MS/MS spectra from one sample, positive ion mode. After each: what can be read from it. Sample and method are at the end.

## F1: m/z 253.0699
119.0481 / 8.61 <C8H7O+>
123.0426 / 14.86
137.0581 / 17.81 <C8H9O2+>
139.0378 / 8.65 <C7H7O3+>
140.0449 / 5.17
147.0420 / 18.10 <C9H7O2+>
151.0370 / 9.09 <C8H7O3+>
154.0611 / 5.93
165.0538 / 19.79 <C9H9O3+ (C3H4O3 lost)>
169.0488 / 15.23 <C8H9O4+ (C4H4O2 lost)>
182.0571 / 16.42
183.0627 / 11.28 <C9H11O4+ (C3H2O2 lost)>
193.0486 / 78.42 <C10H9O4+ (C2H4O2 lost)>
194.0506 / 9.66
207.0646 / 8.08 <C11H11O4+ (CH2O2 lost)>
211.0593 / 100.00 <C10H11O5+ (C2H2O lost)>
212.0629 / 8.14
225.0740 / 16.87 <C11H13O5+ (CO lost)>
Assignment: Likely formula C12H12O6 ([M+H]+, ion C12H13O6+). tR 134 s.

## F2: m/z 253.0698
119.0480 / 15.39 <C8H7O+>
123.0429 / 14.95
137.0590 / 15.48 <C8H9O2+>
139.0376 / 8.84 <C7H7O3+>
140.0440 / 7.04
147.0424 / 14.49 <C9H7O2+>
161.0583 / 7.09 <C10H9O2+ (C2H4O4 lost)>
165.0526 / 15.44 <C9H9O3+ (C3H4O3 lost)>
168.0406 / 6.16
169.0476 / 15.34 <C8H9O4+ (C4H4O2 lost)>
182.0564 / 17.37
183.0640 / 9.80 <C9H11O4+ (C3H2O2 lost)>
193.0482 / 98.58 <C10H9O4+ (C2H4O2 lost)>
194.0507 / 12.82
207.0643 / 12.30 <C11H11O4+ (CH2O2 lost)>
211.0589 / 100.00 <C10H11O5+ (C2H2O lost)>
212.0626 / 8.00
225.0720 / 9.45 <C11H13O5+ (CO lost)>
Assignment: Likely formula C12H12O6 ([M+H]+, ion C12H13O6+). tR 138 s.

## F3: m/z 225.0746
105.0698 / 14.15 <C8H9+>
109.0627 / 28.74 <C7H9O+>
119.0460 / 13.18
123.0800 / 21.96 <C8H11O+>
133.0645 / 14.37 <C9H9O+ (C2H4O4 lost)>
137.0572 / 85.99 <C8H9O2+ (C3H4O3 lost)>
139.0371 / 80.86 <C7H7O3+ (C4H6O2 lost)>
147.0436 / 12.36 <C9H7O2+ (C2H6O3 lost)>
154.0245 / 25.46
154.0604 / 66.65
161.0586 / 37.67 <C10H9O2+ (CH2O2 + H2O lost)>
165.0536 / 97.56 <C9H9O3+ (C2H4O2 lost)>
167.0340 / 19.96
181.0491 / 16.38 <C9H9O4+ (C2H4O lost)>
182.0562 / 67.97
183.0637 / 86.08 <C9H11O4+ (C2H2O lost)>
207.0630 / 55.86 <C11H11O4+ (H2O lost)>
225.0746 / 100.00 <C11H13O5+ precursor>
Assignment: Likely formula C11H12O5 ([M+H]+, ion C11H13O5+). tR 154 s.

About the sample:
Listed for the study as a whole: Acremonium antarcticum, Acremonium blochii, Acremonium furcatum, Acremonium persicinum
MS platform: impact HD
Preparation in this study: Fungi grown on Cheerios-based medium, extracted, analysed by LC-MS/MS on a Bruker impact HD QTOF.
Medium: Cheerios-based medium
Method: LC-MS/MS, Bruker impact HD
Title: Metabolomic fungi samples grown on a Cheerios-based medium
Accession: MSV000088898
